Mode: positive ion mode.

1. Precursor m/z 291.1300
> 70 %: 291.1302 [precursor]
30–70 %: 175.1192 [C6H15N4O2+]
10–30 %: 70.0655 [C4H8N+], 116.0707 [C5H10NO2+], 232.0818 [C9H14NO6+ loss of CH5N3]
≤ 10 %: 112.0870 [C5H10N3+], 158.0927 [C6H12N3O2+], 60.0562, 115.0867, 256.0932 [C10H14N3O5+ loss of H2O + NH3], 214.0708 [C9H12NO5+ loss of CH7N3O], 213.0870 [C9H13N2O4+ loss of CH6N2O2], 245.1248, 186.0762, 238.0832 [C10H12N3O4+ loss of 2 H2O + NH3], 210.0876, 134.0449, 130.0976, 71.0495, 113.0710, 231.0959, 95.0605 [C5H7N2+]
Result: Level 3: related to the [M+H]+ ion of 5-carbamimidamido-2-(3-carboxypropanoylamino)pentanoic acid, N=C(N)NCCCC(NC(=O)CCC(=O)O)C(=O)O, with +O (+15.9949 Da). Ion C10H19N4O6+, neutral C10H18N4O6. The link is tentative. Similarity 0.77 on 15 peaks. RT = 0.7 min

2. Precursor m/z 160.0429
> 70 %: 114.0373 [C5H8NS+ loss of CH2O2]
30–70 %: 160.0429 [precursor]
10–30 %: 88.0217 [C3H6NS+ loss of C3H4O2]
≤ 10 %: 132.0479, 58.9955, 68.0499, 115.0213, 73.0110
Result: The ion is C6H10NO2S+. RT = 0.7 min.
Possible structures for C6H9NO2S [M+H]+ (probability): CC1=CSCC(C(=O)O)N1 (in silico) (0.11); CC1=NC(C(=O)O)CCS1 (in silico) (0.05); none of these (0.84)

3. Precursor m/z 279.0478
> 70 %: 98.9843 [H4O4P+]
30–70 %: 85.0286 [C4H5O2+], 127.0391 [C6H7O3+]
10–30 %: 145.0497 [C6H9O4+], 97.0286 [C5H5O2+]
≤ 10 %: 69.0339 [C4H5O+], 109.0286 [C6H5O2+], 163.0603, 99.0442, 104.0530, 61.0289, 91.0392, 225.0165, 81.0338, 57.0341, 73.0288, 261.0378, 56.0501, 115.0390
Result: The ion is C6H16O10P+. Class: Organic phosphoric acids and derivatives. RT = 0.7 min

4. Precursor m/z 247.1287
> 70 %: 86.0966 [C5H12N+]
30–70 %: 72.0812 [C4H10N+]
10–30 %: 183.1131 [C9H15N2O2+ loss of CH2O2 + H2O], 229.1185 [C10H17N2O4+ loss of H2O], 118.0864 [C5H12NO2+]
≤ 10 %: 84.0446 [C4H6NO+], 148.0606 [C5H10NO4+ loss of C5H9NO], 247.1289 [precursor], 144.0480, 70.0656, 69.0339, 69.0704, 102.0551, 172.0428, 85.0286, 130.0500, 55.0548, 155.1176, 87.0998, 211.1079, 138.0916, 81.0339
Result: Ion C10H19N2O5+, likely [M+H]+ of C10H18N2O5; structure open. Class: Carboxylic acids and derivatives. RT = 0.8 min.
Possible structures for C10H18N2O5 [M+H]+ (probability): Ile-Asp, CCC(C)C(N)C(=O)NC(CC(=O)O)C(=O)O (0.14); Leu-Asp, CC(C)CC(N)C(=O)NC(CC(=O)O)C(=O)O (0.12); Asp-Ile, CCC(C)C(NC(=O)C(N)CC(=O)O)C(=O)O (0.03); none of these (0.71)

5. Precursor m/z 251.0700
> 70 %: 216.0328 [C8H10NO4S+ loss of H2O + NH3], 144.0116 [C5H6NO2S+]
30–70 %: 234.0434 [C8H12NO5S+ loss of NH3], 116.0166 [C4H6NOS+], 74.0604 [C3H8NO+], 148.0428 [C5H10NO2S+], 150.0585 [C5H12NO2S+]
10–30 %: 130.0500 [C5H8NO3+], 55.0184 [C3H3O+], 105.0006 [C3H5O2S+], 130.0325 [C5H8NOS+], 84.0446 [C4H6NO+], 251.0699 [precursor], 112.0395 [C5H6NO2+], 104.0530 [C4H10NS+], 190.0534 [C7H12NO3S+ loss of CH3NO2], 56.0500 [C3H6N+]
≤ 10 %: 162.0219 [C5H8NO3S+ loss of C3H7NO2], 85.0109 [C4H5S+], 133.0320 [C5H9O2S+], 157.0974 [C7H13N2O2+ loss of CH2O3S], 70.0655 [C4H8N+]
Result: Ion C8H15N2O5S+, likely [M+H]+ of C8H14N2O5S; structure open. Class: Carboxylic acids and derivatives. RT = 0.8 min.
Possible structures for C8H14N2O5S [M+H]+ (probability): NC(CSCCC(=O)O)C(=O)NCC(=O)O (in silico) (0.07); NC(CSCCC(=O)NCC(=O)O)C(=O)O (in silico) (0.04); none of these (0.89)

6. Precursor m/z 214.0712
> 70 %: 97.0285 [C5H5O2+], 168.0656 [C8H10NO3+ loss of CH2O2], 124.0394 [C6H6NO2+ loss of C3H6O3]
30–70 %: 214.0711 [precursor], 96.0444 [C5H6NO+], 150.0551 [C8H8NO2+ loss of CH2O2 + H2O], 186.0762 [C8H12NO4+ loss of CO], 120.0445 [C7H6NO+ loss of C2H6O4]
10–30 %: 166.0500 [C8H8NO3+ loss of CH4O2], 122.0602 [C7H8NO+ loss of C2H4O4], 108.0445 [C6H6NO+], 81.0337 [C5H5O+], 138.0552 [C7H8NO2+ loss of C2H4O3], 142.0497 [C6H8NO3+ loss of C3H4O2], 73.0287 [C3H5O2+], 99.0440 [C5H7O2+], 80.0497 [C5H6N+]
≤ 10 %: 110.0601 [C6H8NO+], 86.0967, 154.0497 [C7H8NO3+ loss of C2H4O2], 94.0652 [C6H8N+], 82.0653 [C5H8N+]
Result: The ion is C9H12NO5+. RT = 0.8 min

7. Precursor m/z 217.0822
> 70 %: 130.0500 [C5H8NO3+ loss of C3H5NO2], 84.0446 [C4H6NO+]
30–70 %: 88.0395 [C3H6NO2+]
10–30 %: 72.0811, 154.0500 [C7H8NO3+ loss of CH5NO2]
≤ 10 %: 217.0823 [precursor], 171.0767 [C7H11N2O3+ loss of CH2O2], 200.0555 [C8H10NO5+ loss of NH3], 116.0708, 102.0551 [C4H8NO2+], 74.0603, 56.0500 [C3H6N+], 55.0547
Result: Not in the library, but it fragments like Glutamylglycine (NC(CCC(=O)NCC(=O)O)C(=O)O) offset by +12.0000 = +C. That gives C8H12N2O5 ([M+H]+). The formula is firmer than the structure. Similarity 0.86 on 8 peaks. RT = 0.8 min

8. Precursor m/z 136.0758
> 70 %: 91.0543 [C7H7+ loss of CH3NO], 136.0762 [precursor]
30–70 %: 119.0492 [C8H7O+ loss of NH3]
≤ 10 %: 118.0652 [C8H8N+ loss of H2O], 109.0649, 107.0492, 119.0164
Result: The ion is C8H10NO+. Possibly formed in the source. RT = 0.9 min

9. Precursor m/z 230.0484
> 70 %: 69.0339 [C4H5O+]
10–30 %: 116.0166 [C4H6NOS+], 144.0116 [C5H6NO2S+ loss of C4H6O2]
≤ 10 %: 230.0485 [precursor], 86.9901, 88.0217
Result: The ion is C9H12NO4S+. RT = 0.9 min

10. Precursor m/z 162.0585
> 70 %: 99.0264 [C5H7S+ loss of CH5NO2], 73.0110 [C3H5S+ loss of C3H7NO2], 116.0529 [C5H10NS+ loss of CH2O2]
30–70 %: 74.0062 [C2H4NS+ loss of C4H8O2], 127.0213 [C6H7OS+ loss of H2O + NH3], 145.0319 [C6H9O2S+ loss of NH3], 69.0339 [C4H5O+ loss of C2H7NOS], 144.0479 [C6H10NOS+ loss of H2O]
10–30 %: 116.0166 [C4H6NOS+ loss of C2H6O], 162.0584 [precursor], 58.9955 [C2H3S+], 117.0369 [C5H9OS+ loss of CH3NO]
≤ 10 %: 101.0420 [C5H9S+ loss of CH3NO2], 86.9900 [C3H3OS+ loss of C3H9NO], 88.0217 [C3H6NS+ loss of C3H6O2], 58.0657 [C3H8N+], 84.0446, 102.0009, 70.0655, 76.0219, 144.0115, 120.0116
Result: The ion is C6H12NO2S+. RT = 0.9 min

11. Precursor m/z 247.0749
> 70 %: 144.0479 [C6H10NOS+]
30–70 %: 172.0428 [C7H10NO2S+ loss of C2H5NO2], 69.0339 [C4H5O+], 70.0655 [C4H8N+]
10–30 %: 247.0751 [precursor], 229.0644 [C9H13N2O3S+ loss of H2O], 116.0529 [C5H10NS+]
≤ 10 %: 99.0264 [C5H7S+], 86.0966 [C5H12N+], 76.0396 [C2H6NO2+], 72.0811 [C4H10N+], 116.0166 [C4H6NOS+], 126.0373, 127.0213, 184.0429, 84.0446, 88.0217, 162.0219, 162.0586, 130.0500, 201.0691, 219.0800
Result: Ion C9H15N2O4S+, likely [M+H]+ of C9H14N2O4S; structure open. Class: Carboxylic acids and derivatives. RT = 0.9 min.
Possible structures for C9H14N2O4S [M+H]+ (probability): C=C(C)C(=O)NC(CS)C(=O)NCC(=O)O (in silico) (0.14); C=C(C)C(=O)SCC(N)C(=O)NCC(=O)O (in silico) (0.03); none of these (0.83)

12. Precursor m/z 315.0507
> 70 %: 194.0306 [C6H12NO2S2+], 104.9829 [C3H5S2+]
30–70 %: 162.0585 [C6H12NO2S+], 58.0657 [C3H8N+], 145.0320 [C6H9O2S+]
10–30 %: 120.0115 [C3H6NO2S+]
≤ 10 %: 130.9985 [C5H7S2+], 116.0530 [C5H10NS+], 315.0505 [precursor], 148.0251 [C5H10NS2+], 84.0810 [C5H10N+], 122.0271 [C3H8NO2S+], 73.0288 [C3H5O2+], 70.0656 [C4H8N+], 107.9937 [C2H6NS2+], 177.0041, 61.0112, 74.0062, 128.0709, 136.9727, 116.0706, 160.0430
Result: Ion C9H19N2O4S3+, likely [M+H]+ of C9H18N2O4S3; structure open. Class: Carboxylic acids and derivatives. RT = 1.0 min

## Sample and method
MS platform: Q Exactive
Material: Onions
Method: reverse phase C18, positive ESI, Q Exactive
Extract: methanol-water 1:1
Study: Burger ingredients common human diet
Accession: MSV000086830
